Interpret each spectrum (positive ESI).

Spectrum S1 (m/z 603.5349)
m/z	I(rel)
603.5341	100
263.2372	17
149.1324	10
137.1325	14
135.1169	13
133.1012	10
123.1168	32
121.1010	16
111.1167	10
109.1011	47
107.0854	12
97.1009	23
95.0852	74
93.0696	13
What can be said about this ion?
Likely formula C39H72O5 ([M+H-H2O]+, ion C39H71O4+). Confidence 0.92. Elutes at 24.2 min.
Annotated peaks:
  93.0696 C7H9+
  95.0852 C7H11+
  97.1009 C7H13+
  107.0854 C8H11+
  109.1011 C8H13+
  111.1167 C8H15+
  121.1010 C9H13+
  123.1168 C9H15+
  133.1012 C10H13+
  135.1169 C10H15+
  137.1325 C10H17+
  149.1324 C11H17+
  263.2372 C18H31O+
  603.5341 C39H71O4+ precursor

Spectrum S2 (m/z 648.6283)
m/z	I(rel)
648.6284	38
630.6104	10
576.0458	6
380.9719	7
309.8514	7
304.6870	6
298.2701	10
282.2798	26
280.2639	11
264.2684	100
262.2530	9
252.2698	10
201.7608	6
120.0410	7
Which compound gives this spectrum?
Level 3: Cer 18:1;O2/24:1 | C42H81NO3 | [M+H]+. Double-bond positions are not determined. Elutes at 24.5 min.
Annotated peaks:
  262.2530 C18H32N+
  264.2684 C18H34N+
  280.2639 C18H34NO+
  282.2798 C18H36NO+
  648.6284 C42H82NO3+ precursor

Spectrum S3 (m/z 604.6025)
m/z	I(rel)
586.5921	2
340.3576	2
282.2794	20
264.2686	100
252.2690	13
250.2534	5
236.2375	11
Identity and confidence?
Level 3: Cer 18:1;O2/22:0 | C40H79NO3 | [M+H-H2O]+. Elutes at 24.5 min.
Annotated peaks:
  236.2375 C16H30N+
  250.2534 C17H32N+
  252.2690 C17H34N+
  264.2686 C18H34N+
  282.2794 C18H36NO+

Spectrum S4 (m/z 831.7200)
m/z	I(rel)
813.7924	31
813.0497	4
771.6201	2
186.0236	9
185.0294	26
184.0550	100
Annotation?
No annotation. Elutes at 24.5 min.

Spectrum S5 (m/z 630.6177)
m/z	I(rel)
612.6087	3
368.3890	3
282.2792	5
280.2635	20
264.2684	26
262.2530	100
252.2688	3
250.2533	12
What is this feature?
Ion formula C42H80NO2+; adduct and structure open. Likely class: Fatty Acyls. Confidence 1.00. Elutes at 24.6 min.
Annotated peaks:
  250.2533 C17H32N+
  262.2530 C18H32N+
  264.2684 C18H34N+
  280.2635 C18H34NO+
  282.2792 C18H36NO+

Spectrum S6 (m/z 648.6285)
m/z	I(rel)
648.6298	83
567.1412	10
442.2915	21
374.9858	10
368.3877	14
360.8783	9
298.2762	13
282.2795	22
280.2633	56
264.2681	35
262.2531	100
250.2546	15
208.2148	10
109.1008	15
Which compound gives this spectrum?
Fragments are those of a ceramide. Mass fits Cer 42:2;O2, C42H81NO3, as [M+H]+. Elutes at 24.6 min.
Annotated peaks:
  109.1008 C8H13+
  262.2531 C18H32N+
  264.2681 C18H34N+
  280.2633 C18H34NO+
  282.2795 C18H36NO+
  368.3877 C24H50NO+
  648.6298 C42H82NO3+ precursor

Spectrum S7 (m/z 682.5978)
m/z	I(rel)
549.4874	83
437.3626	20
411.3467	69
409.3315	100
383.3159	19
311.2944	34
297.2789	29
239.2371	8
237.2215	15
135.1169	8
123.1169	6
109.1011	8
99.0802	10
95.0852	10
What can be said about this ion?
Level 3: TG 38:1 | C41H76O6 | [M+NH4]+. Only the total of carbons and double bonds is known. Elutes at 24.7 min.
Annotated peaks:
  95.0852 C7H11+
  99.0802 C6H11O+
  109.1011 C8H13+
  123.1169 C9H15+
  135.1169 C10H15+
  237.2215 C16H29O+
  239.2371 C16H31O+
  297.2789 C19H37O2+
  311.2944 C20H39O2+
  383.3159 C23H43O4+
  409.3315 C25H45O4+
  411.3467 C25H47O4+
  437.3626 C27H49O4+
  549.4874 C35H65O4+

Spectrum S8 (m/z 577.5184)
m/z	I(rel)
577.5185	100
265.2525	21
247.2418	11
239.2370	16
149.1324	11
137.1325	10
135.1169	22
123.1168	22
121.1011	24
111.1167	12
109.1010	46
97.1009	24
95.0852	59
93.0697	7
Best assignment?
Ion formula C37H69O4+; adduct and structure open. Confidence 1.00. Elutes at 24.8 min.
Annotated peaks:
  93.0697 C7H9+
  95.0852 C7H11+
  97.1009 C7H13+
  109.1010 C8H13+
  111.1167 C8H15+
  121.1011 C9H13+
  123.1168 C9H15+
  135.1169 C10H15+
  137.1325 C10H17+
  149.1324 C11H17+
  239.2370 C16H31O+
  247.2418 C18H31+
  265.2525 C18H33O+
  577.5185 C37H69O4+ precursor

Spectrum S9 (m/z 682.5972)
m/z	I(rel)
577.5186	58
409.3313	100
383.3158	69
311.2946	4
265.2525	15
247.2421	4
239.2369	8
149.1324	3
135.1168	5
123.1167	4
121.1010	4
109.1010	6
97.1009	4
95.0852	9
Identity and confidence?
Likely formula C41H76O6 ([M+NH4]+, ion C41H80NO6+). Likely class: Glycerolipids. Confidence 1.00. Elutes at 24.8 min.
Annotated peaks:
  95.0852 C7H11+
  109.1010 C8H13+
  121.1010 C9H13+
  135.1168 C10H15+
  239.2369 C16H31O+
  247.2421 C18H31+
  265.2525 C18H33O+
  383.3158 C23H43O4+
  409.3313 C25H45O4+
  577.5186 C37H69O4+

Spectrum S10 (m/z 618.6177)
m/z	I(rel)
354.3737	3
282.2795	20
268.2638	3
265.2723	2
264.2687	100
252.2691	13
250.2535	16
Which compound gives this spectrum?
Head-group and chain ions give ceramide: Cer 18:1;O2/23:0, C41H81NO3, [M+H-H2O]+. Double-bond positions are not determined. Elutes at 24.9 min.
Annotated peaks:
  250.2535 C17H32N+
  252.2691 C17H34N+
  264.2687 C18H34N+
  282.2795 C18H36NO+

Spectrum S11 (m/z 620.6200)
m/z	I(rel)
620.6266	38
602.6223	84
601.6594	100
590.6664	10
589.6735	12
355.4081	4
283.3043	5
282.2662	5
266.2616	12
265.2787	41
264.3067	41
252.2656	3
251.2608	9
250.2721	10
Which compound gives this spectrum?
No annotation. Elutes at 25.0 min.

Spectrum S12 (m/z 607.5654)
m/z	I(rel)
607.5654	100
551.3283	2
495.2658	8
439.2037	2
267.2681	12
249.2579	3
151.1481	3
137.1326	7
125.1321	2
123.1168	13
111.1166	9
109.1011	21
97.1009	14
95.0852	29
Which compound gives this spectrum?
Ion formula C39H75O4+; adduct and structure open. Likely class: Glycerolipids. Confidence 1.00. Elutes at 25.2 min.
Annotated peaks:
  95.0852 C7H11+
  97.1009 C7H13+
  109.1011 C8H13+
  111.1166 C8H15+
  123.1168 C9H15+
  125.1321 C9H17+
  137.1326 C10H17+
  151.1481 C11H19+
  249.2579 C18H33+
  267.2681 C18H35O+
  607.5654 C39H75O4+ precursor

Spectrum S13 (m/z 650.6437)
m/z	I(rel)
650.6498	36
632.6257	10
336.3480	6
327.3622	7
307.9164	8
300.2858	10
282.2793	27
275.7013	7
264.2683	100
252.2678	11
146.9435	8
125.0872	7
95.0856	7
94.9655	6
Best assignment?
[M+H]+ of Cer 18:1;O2/24:0, C42H83NO3 (rule-based lipid annotation). Elutes at 25.3 min.
Annotated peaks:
  95.0856 C7H11+
  252.2678 C17H34N+
  264.2683 C18H34N+
  282.2793 C18H36NO+
  327.3622 C22H47O+
  650.6498 C42H84NO3+ precursor

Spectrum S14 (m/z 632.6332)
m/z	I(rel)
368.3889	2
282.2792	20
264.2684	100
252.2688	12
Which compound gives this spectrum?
ceramide; Cer 18:1;O2/24:0; C42H83NO3; [M+H-H2O]+. Elutes at 25.4 min.
Annotated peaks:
  252.2688 C17H34N+
  264.2684 C18H34N+
  282.2792 C18H36NO+

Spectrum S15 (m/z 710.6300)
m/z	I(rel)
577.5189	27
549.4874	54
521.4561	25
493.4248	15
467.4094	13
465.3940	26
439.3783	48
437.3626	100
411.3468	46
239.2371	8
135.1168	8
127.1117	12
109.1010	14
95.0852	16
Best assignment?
Level 3: TG 40:1 | C43H80O6 | [M+NH4]+. Sum composition; the individual chains are not resolved. Elutes at 25.4 min.
Annotated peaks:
  95.0852 C7H11+
  109.1010 C8H13+
  127.1117 C8H15O+
  135.1168 C10H15+
  239.2371 C16H31O+
  411.3468 C25H47O4+
  437.3626 C27H49O4+
  439.3783 C27H51O4+
  465.3940 C29H53O4+
  467.4094 C29H55O4+
  493.4248 C31H57O4+
  521.4561 C33H61O4+
  549.4874 C35H65O4+
  577.5189 C37H69O4+

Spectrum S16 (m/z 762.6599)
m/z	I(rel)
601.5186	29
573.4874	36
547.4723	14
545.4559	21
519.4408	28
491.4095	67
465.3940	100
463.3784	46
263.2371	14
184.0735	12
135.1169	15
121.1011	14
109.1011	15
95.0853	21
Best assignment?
Lipid: TG 44:3 (C47H84O6, [M+NH4]+). Elutes at 25.5 min.
Annotated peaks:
  95.0853 C7H11+
  109.1011 C8H13+
  121.1011 C9H13+
  135.1169 C10H15+
  263.2371 C18H31O+
  463.3784 C29H51O4+
  465.3940 C29H53O4+
  491.4095 C31H55O4+
  519.4408 C33H59O4+
  545.4559 C35H61O4+
  547.4723 C35H63O4+
  573.4874 C37H65O4+
  601.5186 C39H69O4+

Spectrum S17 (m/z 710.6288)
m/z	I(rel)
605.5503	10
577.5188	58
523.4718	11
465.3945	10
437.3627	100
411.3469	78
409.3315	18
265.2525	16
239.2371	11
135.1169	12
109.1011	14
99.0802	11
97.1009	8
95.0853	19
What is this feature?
triacylglycerol; TG 40:1; C43H80O6; [M+NH4]+. Only the total of carbons and double bonds is known. Elutes at 25.5 min.
Annotated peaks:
  95.0853 C7H11+
  97.1009 C7H13+
  99.0802 C6H11O+
  109.1011 C8H13+
  135.1169 C10H15+
  239.2371 C16H31O+
  265.2525 C18H33O+
  409.3315 C25H45O4+
  411.3469 C25H47O4+
  437.3627 C27H49O4+
  465.3945 C29H53O4+
  523.4718 C33H63O4+
  577.5188 C37H69O4+
  605.5503 C39H73O4+

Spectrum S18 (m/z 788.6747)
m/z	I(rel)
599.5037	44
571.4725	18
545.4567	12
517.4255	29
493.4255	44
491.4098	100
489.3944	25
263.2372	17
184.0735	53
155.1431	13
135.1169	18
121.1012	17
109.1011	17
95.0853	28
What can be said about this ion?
triacylglycerol; TG 46:4; C49H86O6; [M+NH4]+. Only the total of carbons and double bonds is known. Elutes at 25.6 min.
Annotated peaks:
  95.0853 C7H11+
  109.1011 C8H13+
  121.1012 C9H13+
  135.1169 C10H15+
  155.1431 C10H19O+
  263.2372 C18H31O+
  489.3944 C31H53O4+
  491.4098 C31H55O4+
  493.4255 C31H57O4+
  517.4255 C33H57O4+
  545.4567 C35H61O4+
  571.4725 C37H63O4+
  599.5037 C39H67O4+

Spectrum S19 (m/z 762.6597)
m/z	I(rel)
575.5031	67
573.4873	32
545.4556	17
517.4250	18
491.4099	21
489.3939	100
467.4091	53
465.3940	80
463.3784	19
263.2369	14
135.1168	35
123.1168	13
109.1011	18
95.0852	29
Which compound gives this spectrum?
Level 3: TG 44:3 | C47H84O6 | [M+NH4]+. Elutes at 25.6 min.
Annotated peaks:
  95.0852 C7H11+
  109.1011 C8H13+
  123.1168 C9H15+
  135.1168 C10H15+
  263.2369 C18H31O+
  463.3784 C29H51O4+
  465.3940 C29H53O4+
  467.4091 C29H55O4+
  489.3939 C31H53O4+
  491.4099 C31H55O4+
  517.4250 C33H57O4+
  545.4556 C35H61O4+
  573.4873 C37H65O4+
  575.5031 C37H67O4+

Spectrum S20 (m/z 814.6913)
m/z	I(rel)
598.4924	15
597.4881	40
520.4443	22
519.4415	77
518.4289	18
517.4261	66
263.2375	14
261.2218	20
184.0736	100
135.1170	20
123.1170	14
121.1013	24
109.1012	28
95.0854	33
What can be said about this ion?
Level 3: TG 48:5 | C51H88O6 | [M+NH4]+. Elutes at 25.7 min.
Annotated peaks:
  95.0854 C7H11+
  109.1012 C8H13+
  121.1013 C9H13+
  123.1170 C9H15+
  135.1170 C10H15+
  261.2218 C18H29O+
  263.2375 C18H31O+
  517.4261 C33H57O4+
  519.4415 C33H59O4+
  597.4881 C39H65O4+

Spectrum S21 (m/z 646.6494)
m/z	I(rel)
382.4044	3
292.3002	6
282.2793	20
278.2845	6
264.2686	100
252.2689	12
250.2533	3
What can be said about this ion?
Lipid: Cer 18:1;O2/25:0 (C43H85NO3, [M+H-H2O]+). Elutes at 25.8 min.
Annotated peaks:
  252.2689 C17H34N+
  264.2686 C18H34N+
  278.2845 C19H36N+
  282.2793 C18H36NO+
  292.3002 C20H38N+

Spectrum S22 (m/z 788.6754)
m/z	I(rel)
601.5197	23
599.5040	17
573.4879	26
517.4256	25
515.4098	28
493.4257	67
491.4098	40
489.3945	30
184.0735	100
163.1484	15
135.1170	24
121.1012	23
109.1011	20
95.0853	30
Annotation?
[M+NH4]+ of TG 46:4, C49H86O6 (rule-based lipid annotation). Sum composition; the individual chains are not resolved. Elutes at 25.8 min.
Annotated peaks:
  95.0853 C7H11+
  109.1011 C8H13+
  121.1012 C9H13+
  135.1170 C10H15+
  163.1484 C12H19+
  489.3945 C31H53O4+
  491.4098 C31H55O4+
  493.4257 C31H57O4+
  515.4098 C33H55O4+
  517.4256 C33H57O4+
  573.4879 C37H65O4+
  599.5040 C39H67O4+
  601.5197 C39H69O4+

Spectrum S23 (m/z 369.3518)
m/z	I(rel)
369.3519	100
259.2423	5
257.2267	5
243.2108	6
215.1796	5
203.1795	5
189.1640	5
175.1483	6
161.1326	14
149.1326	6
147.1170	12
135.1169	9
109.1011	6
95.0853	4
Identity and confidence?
Ion formula C27H45+; adduct and structure open. Likely class: Steroids and steroid derivatives. Confidence 1.00. Elutes at 25.8 min.
Annotated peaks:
  95.0853 C7H11+
  109.1011 C8H13+
  135.1169 C10H15+
  147.1170 C11H15+
  149.1326 C11H17+
  161.1326 C12H17+
  175.1483 C13H19+
  189.1640 C14H21+
  203.1795 C15H23+
  215.1796 C16H23+
  243.2108 C18H27+
  257.2267 C19H29+
  259.2423 C19H31+
  369.3519 C27H45+ precursor

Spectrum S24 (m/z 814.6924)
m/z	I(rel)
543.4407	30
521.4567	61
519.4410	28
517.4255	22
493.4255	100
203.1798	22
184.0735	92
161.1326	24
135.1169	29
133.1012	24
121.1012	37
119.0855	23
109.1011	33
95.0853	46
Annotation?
Level 3: TG 48:5 | C51H88O6 | [M+NH4]+. Only the total of carbons and double bonds is known. Elutes at 25.9 min.
Annotated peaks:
  95.0853 C7H11+
  109.1011 C8H13+
  119.0855 C9H11+
  121.1012 C9H13+
  133.1012 C10H13+
  135.1169 C10H15+
  161.1326 C12H17+
  203.1798 C15H23+
  493.4255 C31H57O4+
  517.4255 C33H57O4+
  519.4410 C33H59O4+
  521.4567 C33H61O4+
  543.4407 C35H59O4+

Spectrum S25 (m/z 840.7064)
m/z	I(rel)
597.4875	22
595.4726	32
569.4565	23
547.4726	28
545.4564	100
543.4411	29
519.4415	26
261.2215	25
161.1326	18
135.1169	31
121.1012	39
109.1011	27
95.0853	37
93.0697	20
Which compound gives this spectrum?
[M+NH4]+ of TG 50:6, C53H90O6 (rule-based lipid annotation). Elutes at 25.9 min.
Annotated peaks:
  93.0697 C7H9+
  95.0853 C7H11+
  109.1011 C8H13+
  121.1012 C9H13+
  135.1169 C10H15+
  161.1326 C12H17+
  261.2215 C18H29O+
  519.4415 C33H59O4+
  543.4411 C35H59O4+
  545.4564 C35H61O4+
  547.4726 C35H63O4+
  569.4565 C37H61O4+
  595.4726 C39H63O4+
  597.4875 C39H65O4+

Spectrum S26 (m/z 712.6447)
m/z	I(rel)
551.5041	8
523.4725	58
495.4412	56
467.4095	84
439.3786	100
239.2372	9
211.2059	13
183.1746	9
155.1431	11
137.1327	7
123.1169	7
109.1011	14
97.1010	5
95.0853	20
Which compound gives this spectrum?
[M+NH4]+ of TG 40:0, C43H82O6 (rule-based lipid annotation). Only the total of carbons and double bonds is known. Elutes at 26.0 min.
Annotated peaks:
  95.0853 C7H11+
  97.1010 C7H13+
  109.1011 C8H13+
  123.1169 C9H15+
  137.1327 C10H17+
  155.1431 C10H19O+
  183.1746 C12H23O+
  211.2059 C14H27O+
  239.2372 C16H31O+
  439.3786 C27H51O4+
  467.4095 C29H55O4+
  495.4412 C31H59O4+
  523.4725 C33H63O4+
  551.5041 C35H67O4+

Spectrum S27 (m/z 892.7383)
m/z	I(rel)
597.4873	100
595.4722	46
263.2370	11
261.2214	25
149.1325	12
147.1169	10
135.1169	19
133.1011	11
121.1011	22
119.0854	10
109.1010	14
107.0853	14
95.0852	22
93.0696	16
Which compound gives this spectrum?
triacylglycerol; TG 54:8; C57H94O6; [M+NH4]+. Elutes at 26.0 min.
Annotated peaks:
  93.0696 C7H9+
  95.0852 C7H11+
  107.0853 C8H11+
  109.1010 C8H13+
  119.0854 C9H11+
  121.1011 C9H13+
  133.1011 C10H13+
  135.1169 C10H15+
  147.1169 C11H15+
  149.1325 C11H17+
  261.2214 C18H29O+
  263.2370 C18H31O+
  595.4722 C39H63O4+
  597.4873 C39H65O4+

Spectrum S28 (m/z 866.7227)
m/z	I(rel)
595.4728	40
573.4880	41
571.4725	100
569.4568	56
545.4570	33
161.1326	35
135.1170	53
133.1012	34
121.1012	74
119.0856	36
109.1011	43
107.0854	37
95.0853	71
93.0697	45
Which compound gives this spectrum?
[M+NH4]+ of TG 52:7, C55H92O6 (rule-based lipid annotation). Only the total of carbons and double bonds is known. Elutes at 26.1 min.
Annotated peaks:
  93.0697 C7H9+
  95.0853 C7H11+
  107.0854 C8H11+
  109.1011 C8H13+
  119.0856 C9H11+
  121.1012 C9H13+
  133.1012 C10H13+
  135.1170 C10H15+
  161.1326 C12H17+
  545.4570 C35H61O4+
  569.4568 C37H61O4+
  571.4725 C37H63O4+
  573.4880 C37H65O4+
  595.4728 C39H63O4+

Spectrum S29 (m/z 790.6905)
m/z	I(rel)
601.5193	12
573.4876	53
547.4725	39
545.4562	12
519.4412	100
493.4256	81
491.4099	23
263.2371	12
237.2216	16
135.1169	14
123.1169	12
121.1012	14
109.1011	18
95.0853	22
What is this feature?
[M+NH4]+ of TG 46:3, C49H88O6 (rule-based lipid annotation). Only the total of carbons and double bonds is known. Elutes at 26.1 min.
Annotated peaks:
  95.0853 C7H11+
  109.1011 C8H13+
  121.1012 C9H13+
  123.1169 C9H15+
  135.1169 C10H15+
  237.2216 C16H29O+
  263.2371 C18H31O+
  491.4099 C31H55O4+
  493.4256 C31H57O4+
  519.4412 C33H59O4+
  545.4562 C35H61O4+
  547.4725 C35H63O4+
  573.4876 C37H65O4+
  601.5193 C39H69O4+

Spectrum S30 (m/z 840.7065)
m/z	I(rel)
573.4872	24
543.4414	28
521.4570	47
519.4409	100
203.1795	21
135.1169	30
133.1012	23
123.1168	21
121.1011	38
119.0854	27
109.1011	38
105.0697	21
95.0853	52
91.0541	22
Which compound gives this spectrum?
triacylglycerol; TG 50:6; C53H90O6; [M+NH4]+. Only the total of carbons and double bonds is known. Elutes at 26.1 min.
Annotated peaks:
  91.0541 C7H7+
  95.0853 C7H11+
  105.0697 C8H9+
  109.1011 C8H13+
  119.0854 C9H11+
  121.1011 C9H13+
  123.1168 C9H15+
  133.1012 C10H13+
  135.1169 C10H15+
  203.1795 C15H23+
  519.4409 C33H59O4+
  521.4570 C33H61O4+
  543.4414 C35H59O4+
  573.4872 C37H65O4+

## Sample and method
Organism or sample type: Homo sapiens
Mass spectrometer: LTQ Velos ETD
Clinical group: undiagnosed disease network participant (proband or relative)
Method: LC-MS/MS lipidomics, positive mode
Material: blood plasma
Title: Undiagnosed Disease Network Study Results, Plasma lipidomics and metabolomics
